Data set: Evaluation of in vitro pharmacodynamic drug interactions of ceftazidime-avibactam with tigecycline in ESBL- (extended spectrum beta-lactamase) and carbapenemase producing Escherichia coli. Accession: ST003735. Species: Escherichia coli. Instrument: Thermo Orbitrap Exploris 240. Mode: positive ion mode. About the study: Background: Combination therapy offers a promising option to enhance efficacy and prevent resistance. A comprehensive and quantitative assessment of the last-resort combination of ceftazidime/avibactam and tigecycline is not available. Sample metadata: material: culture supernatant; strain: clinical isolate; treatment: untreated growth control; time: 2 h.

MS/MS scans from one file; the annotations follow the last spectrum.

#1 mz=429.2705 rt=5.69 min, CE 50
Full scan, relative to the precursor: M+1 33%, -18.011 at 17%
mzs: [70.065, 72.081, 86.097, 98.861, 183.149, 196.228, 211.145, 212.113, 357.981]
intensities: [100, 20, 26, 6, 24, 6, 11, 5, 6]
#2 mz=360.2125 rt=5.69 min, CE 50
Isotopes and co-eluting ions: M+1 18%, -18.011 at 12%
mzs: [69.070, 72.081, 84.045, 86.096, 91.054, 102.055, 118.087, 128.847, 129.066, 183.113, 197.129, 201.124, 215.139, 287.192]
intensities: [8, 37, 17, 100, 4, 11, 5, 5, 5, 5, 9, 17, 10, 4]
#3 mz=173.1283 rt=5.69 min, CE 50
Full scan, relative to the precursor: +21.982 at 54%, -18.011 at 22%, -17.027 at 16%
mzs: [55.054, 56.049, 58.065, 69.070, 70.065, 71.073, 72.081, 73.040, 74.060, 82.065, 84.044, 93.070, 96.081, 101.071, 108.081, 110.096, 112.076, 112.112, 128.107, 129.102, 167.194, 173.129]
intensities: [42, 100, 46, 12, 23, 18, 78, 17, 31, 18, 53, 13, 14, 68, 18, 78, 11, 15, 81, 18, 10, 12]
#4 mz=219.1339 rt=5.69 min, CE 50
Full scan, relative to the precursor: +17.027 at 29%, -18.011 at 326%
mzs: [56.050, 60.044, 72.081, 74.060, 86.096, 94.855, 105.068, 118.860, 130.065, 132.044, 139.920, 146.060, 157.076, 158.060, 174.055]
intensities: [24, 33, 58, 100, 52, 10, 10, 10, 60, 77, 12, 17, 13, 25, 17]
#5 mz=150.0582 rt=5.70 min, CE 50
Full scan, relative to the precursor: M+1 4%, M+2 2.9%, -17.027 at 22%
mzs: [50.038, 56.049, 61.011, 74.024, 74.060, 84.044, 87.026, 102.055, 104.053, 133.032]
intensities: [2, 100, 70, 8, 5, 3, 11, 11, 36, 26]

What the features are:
1 (429.2705): C20H37N4O6+; most likely C20H36N4O6 as [M+H]+. No structure assigned.
Candidates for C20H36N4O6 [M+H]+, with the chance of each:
- CCC(C)C(NC(=O)C1CCCN1C(=O)C(N)C(C)C)C(=O)NC(C(=O)O)C(C)O (in silico) 8%
- CC(C)CC(NC(=O)C1CCCN1C(=O)C(N)C(C)C)C(=O)NC(C(=O)O)C(C)O (in silico) 4%
- none of these 88%
Peak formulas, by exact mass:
- 212.113 C7H18NO6+
- 211.145 C11H19N2O2+
- 183.149 C10H19N2O+
- 86.097 C5H12N+
- 72.081 C4H10N+
- 70.065 C4H8N+
2 (360.2125): C16H30N3O6+; most likely C16H29N3O6 as [M+H]+. No structure assigned.
Peak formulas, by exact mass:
- 215.139 C10H19N2O3+ (C6H11NO3 lost)
- 201.124 C9H17N2O3+ (C7H13NO3 lost)
- 197.129 C10H17N2O2+ (C6H13NO4 lost)
- 183.113 C9H15N2O2+ (C7H15NO4 lost)
- 129.066 C5H9N2O2+
- 118.087 C5H12NO2+
- 102.055 C4H8NO2+
- 91.054 C7H7+
- 86.096 C5H12N+
- 84.045 C4H6NO+
- 72.081 C4H10N+
- 69.070 C5H9+
3 (173.1283): The ion is C8H17N2O2+.
Peak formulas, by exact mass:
- 173.129 C8H17N2O2+ (precursor)
- 129.102 C6H13N2O+ (C2H4O lost)
- 128.107 C7H14NO+ (CH3NO lost)
- 112.112 C7H14N+ (CH3NO2 lost)
- 112.076 C6H10NO+ (C2H7NO lost)
- 110.096 C7H12N+ (CH5NO2 lost)
- 108.081 C7H10N+ (CH7NO2 lost)
- 101.071 C4H9N2O+ (C4H8O lost)
- 96.081 C6H10N+ (C2H7NO2 lost)
- 93.070 C7H9+ (CH8N2O2 lost)
- 84.044 C4H6NO+ (C4H11NO lost)
- 82.065 C5H8N+ (C3H9NO2 lost)
- 74.060 C3H8NO+ (C5H9NO lost)
- 73.040 C2H5N2O+ (C6H12O lost)
- 72.081 C4H10N+ (C4H7NO2 lost)
- 70.065 C4H8N+ (C4H9NO2 lost)
- 69.070 C5H9+ (C3H8N2O2 lost)
- 58.065 C3H8N+ (C5H9NO2 lost)
- 56.049 C3H6N+ (C5H11NO2 lost)
- 55.054 C4H7+ (C4H10N2O2 lost)
4 (219.1339): C9H19N2O4+; most likely C9H18N2O4 as [M+H]+. No structure assigned.
Peak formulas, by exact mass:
- 130.065 C9H8N+ (H11NO4 lost)
- 86.096 C5H12N+ (C4H7NO4 lost)
- 74.060 C3H8NO+ (C6H11NO3 lost)
- 72.081 C4H10N+ (C5H9NO4 lost)
- 60.044 C2H6NO+ (C7H13NO3 lost)
- 56.050 C3H6N+ (C6H13NO4 lost)
5 (150.0582): Neutral formula C5H11NO2S ([M+H]+); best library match Methionine, SMILES CSCCC(N)C(=O)O. A positional isomer or stereoisomer could give the same spectrum.
Peak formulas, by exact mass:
- 133.032 C5H9O2S+ (NH3 lost)
- 104.053 C4H10NS+ (CH2O2 lost)
- 102.055 C4H8NO2+ (CH4S lost)
- 87.026 C4H7S+ (CH5NO2 lost)
- 84.044 C4H6NO+ (CH6OS lost)
- 74.060 C3H8NO+ (C2H4OS lost)
- 74.024 C2H4NO2+ (C3H8S lost)
- 61.011 C2H5S+ (C3H7NO2 lost)
- 56.049 C3H6N+ (C2H6O2S lost)
